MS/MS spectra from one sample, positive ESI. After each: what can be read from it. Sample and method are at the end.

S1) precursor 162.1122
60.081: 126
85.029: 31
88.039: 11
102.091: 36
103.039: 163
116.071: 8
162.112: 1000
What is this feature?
The ion is C7H16NO3+. (p = 1.00). Retention time: 127 s.
Peak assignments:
60.081 C3H10N+
85.029 C4H5O2+ (C3H11NO lost)
88.039 C3H6NO2+ (C4H10O lost)
102.091 C5H12NO+ (C2H4O2 lost)
103.039 C4H7O3+ (C3H9N lost)
116.071 C5H10NO2+ (C2H6O lost)
162.112 C7H16NO3+ precursor

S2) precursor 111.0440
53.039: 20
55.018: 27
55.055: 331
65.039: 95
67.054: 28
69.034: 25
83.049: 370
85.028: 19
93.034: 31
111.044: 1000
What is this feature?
The ion is C6H7O2+. (p = 1.00). Retention time: 125 s.
Peak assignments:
53.039 C4H5+ (C2H2O2 lost)
55.018 C3H3O+ (C3H4O lost)
55.055 C4H7+ (C2O2 lost)
65.039 C5H5+ (CH2O2 lost)
67.054 C5H7+ (CO2 lost)
69.034 C4H5O+ (C2H2O lost)
83.049 C5H7O+ (CO lost)
85.028 C4H5O2+ (C2H2 lost)
93.034 C6H5O+ (H2O lost)
111.044 C6H7O2+ precursor

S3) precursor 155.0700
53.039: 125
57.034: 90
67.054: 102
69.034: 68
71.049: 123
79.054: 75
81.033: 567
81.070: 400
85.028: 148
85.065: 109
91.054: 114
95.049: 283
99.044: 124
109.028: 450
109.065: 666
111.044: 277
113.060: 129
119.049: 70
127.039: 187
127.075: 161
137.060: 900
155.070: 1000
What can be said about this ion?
The ion is C8H11O3+. (p = 0.99). Retention time: 128 s.
Peak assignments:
53.039 C4H5+
57.034 C3H5O+ (C5H6O2 lost)
67.054 C5H7+ (C3H4O3 lost)
69.034 C4H5O+ (C4H6O2 lost)
71.049 C4H7O+ (C4H4O2 lost)
79.054 C6H7+ (C2H4O3 lost)
81.033 C5H5O+ (C3H6O2 lost)
81.070 C6H9+ (C2H2O3 lost)
85.028 C4H5O2+ (C4H6O lost)
85.065 C5H9O+ (C3H2O2 lost)
91.054 C7H7+ (CH2O2 + H2O lost)
95.049 C6H7O+ (C2H4O2 lost)
99.044 C5H7O2+ (C3H4O lost)
109.028 C6H5O2+ (C2H6O lost)
109.065 C7H9O+ (CH2O2 lost)
111.044 C6H7O2+ (C2H4O lost)
113.060 C6H9O2+ (C2H2O lost)
119.049 C8H7O+ (2 H2O lost)
127.039 C6H7O3+ (C2H4 lost)
127.075 C7H11O2+ (CO lost)
137.060 C8H9O2+ (H2O lost)
155.070 C8H11O3+ precursor

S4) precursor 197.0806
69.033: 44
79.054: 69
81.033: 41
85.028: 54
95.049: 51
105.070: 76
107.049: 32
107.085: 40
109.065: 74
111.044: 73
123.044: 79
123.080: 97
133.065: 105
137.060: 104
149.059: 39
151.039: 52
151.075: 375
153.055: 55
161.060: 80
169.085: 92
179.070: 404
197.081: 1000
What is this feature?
The ion is C10H13O4+. (p = 1.00). Retention time: 126 s.
Peak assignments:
69.033 C4H5O+
79.054 C6H7+
81.033 C5H5O+
85.028 C4H5O2+
95.049 C6H7O+
105.070 C8H9+ (C2H4O4 lost)
107.049 C7H7O+ (C3H6O3 lost)
107.085 C8H11+ (C2H2O4 lost)
109.065 C7H9O+ (C3H4O3 lost)
111.044 C6H7O2+ (C4H6O2 lost)
123.044 C7H7O2+ (C3H6O2 lost)
123.080 C8H11O+ (C2H2O3 lost)
133.065 C9H9O+ (CH2O2 + H2O lost)
137.060 C8H9O2+ (C2H4O2 lost)
149.059 C9H9O2+ (CH4O2 lost)
151.039 C8H7O3+ (C2H6O lost)
151.075 C9H11O2+ (CH2O2 lost)
153.055 C8H9O3+ (C2H4O lost)
161.060 C10H9O2+ (2 H2O lost)
169.085 C9H13O3+ (CO lost)
179.070 C10H11O3+ (H2O lost)
197.081 C10H13O4+ precursor

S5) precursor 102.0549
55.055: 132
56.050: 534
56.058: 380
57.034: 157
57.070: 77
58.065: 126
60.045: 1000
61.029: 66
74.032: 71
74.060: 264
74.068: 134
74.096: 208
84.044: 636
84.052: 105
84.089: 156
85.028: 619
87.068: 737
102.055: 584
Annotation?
The ion is C4H8NO2+. (p = 1.00). Retention time: 128 s.
Peak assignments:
56.050 C3H6N+ (CH2O2 lost)
57.034 C3H5O+ (CH3NO lost)
58.065 C3H8N+ (CO2 lost)
60.045 C2H6NO+ (C2H2O lost)
61.029 C2H5O2+ (C2H3N lost)
74.060 C3H8NO+ (CO lost)
84.044 C4H6NO+ (H2O lost)
85.028 C4H5O2+ (NH3 lost)
102.055 C4H8NO2+ precursor

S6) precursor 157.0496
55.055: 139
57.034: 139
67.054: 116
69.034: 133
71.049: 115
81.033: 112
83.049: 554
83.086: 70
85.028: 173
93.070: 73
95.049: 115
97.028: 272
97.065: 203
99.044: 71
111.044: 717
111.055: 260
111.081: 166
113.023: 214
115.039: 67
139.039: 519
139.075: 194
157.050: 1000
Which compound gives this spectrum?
The ion is C7H9O4+. (p = 0.99). Retention time: 124 s.
Peak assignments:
55.055 C4H7+
57.034 C3H5O+
67.054 C5H7+ (C2H2O4 lost)
69.034 C4H5O+ (C3H4O3 lost)
71.049 C4H7O+ (C3H2O3 lost)
81.033 C5H5O+ (C2H4O3 lost)
83.049 C5H7O+ (C2H2O3 lost)
85.028 C4H5O2+ (C3H4O2 lost)
95.049 C6H7O+ (CH2O3 lost)
97.028 C5H5O2+ (C2H4O2 lost)
99.044 C5H7O2+ (C2H2O2 lost)
111.044 C6H7O2+ (CH2O2 lost)
113.023 C5H5O3+ (C2H4O lost)
115.039 C5H7O3+ (C2H2O lost)
139.039 C7H7O3+ (H2O lost)
157.050 C7H9O4+ precursor

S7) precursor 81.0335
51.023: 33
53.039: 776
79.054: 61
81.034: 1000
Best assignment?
The ion is C5H5O+. (p = 1.00). Retention time: 126 s.
Peak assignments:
51.023 C4H3+ (CH2O lost)
53.039 C4H5+ (CO lost)
81.034 C5H5O+ precursor

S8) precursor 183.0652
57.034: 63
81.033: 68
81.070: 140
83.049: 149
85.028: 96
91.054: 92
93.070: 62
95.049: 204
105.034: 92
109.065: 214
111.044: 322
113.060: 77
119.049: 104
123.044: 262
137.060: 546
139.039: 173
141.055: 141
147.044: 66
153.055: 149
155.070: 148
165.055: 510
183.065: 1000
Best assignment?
The ion is C9H11O4+. (p = 1.00). Retention time: 125 s.
Peak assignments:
57.034 C3H5O+
81.033 C5H5O+
81.070 C6H9+
83.049 C5H7O+
85.028 C4H5O2+ (C5H6O2 lost)
91.054 C7H7+ (C2H4O4 lost)
93.070 C7H9+ (C2H2O4 lost)
95.049 C6H7O+ (C3H4O3 lost)
105.034 C7H5O+ (C2H6O3 lost)
109.065 C7H9O+ (C2H2O3 lost)
111.044 C6H7O2+ (C3H4O2 lost)
113.060 C6H9O2+ (C3H2O2 lost)
119.049 C8H7O+ (CH2O2 + H2O lost)
123.044 C7H7O2+ (C2H4O2 lost)
137.060 C8H9O2+ (CH2O2 lost)
139.039 C7H7O3+ (C2H4O lost)
141.055 C7H9O3+ (C2H2O lost)
147.044 C9H7O2+ (2 H2O lost)
153.055 C8H9O3+ (CH2O lost)
155.070 C8H11O3+ (CO lost)
165.055 C9H9O3+ (H2O lost)
183.065 C9H11O4+ precursor

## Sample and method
Organism or sample type: Homo sapiens
Preparation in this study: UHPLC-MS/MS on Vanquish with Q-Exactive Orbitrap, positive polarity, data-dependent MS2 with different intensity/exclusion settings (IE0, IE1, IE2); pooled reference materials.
Material: breast milk
Method: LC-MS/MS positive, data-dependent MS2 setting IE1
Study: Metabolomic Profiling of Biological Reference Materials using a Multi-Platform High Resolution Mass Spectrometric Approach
Tags: Metabolomics, Biofluid
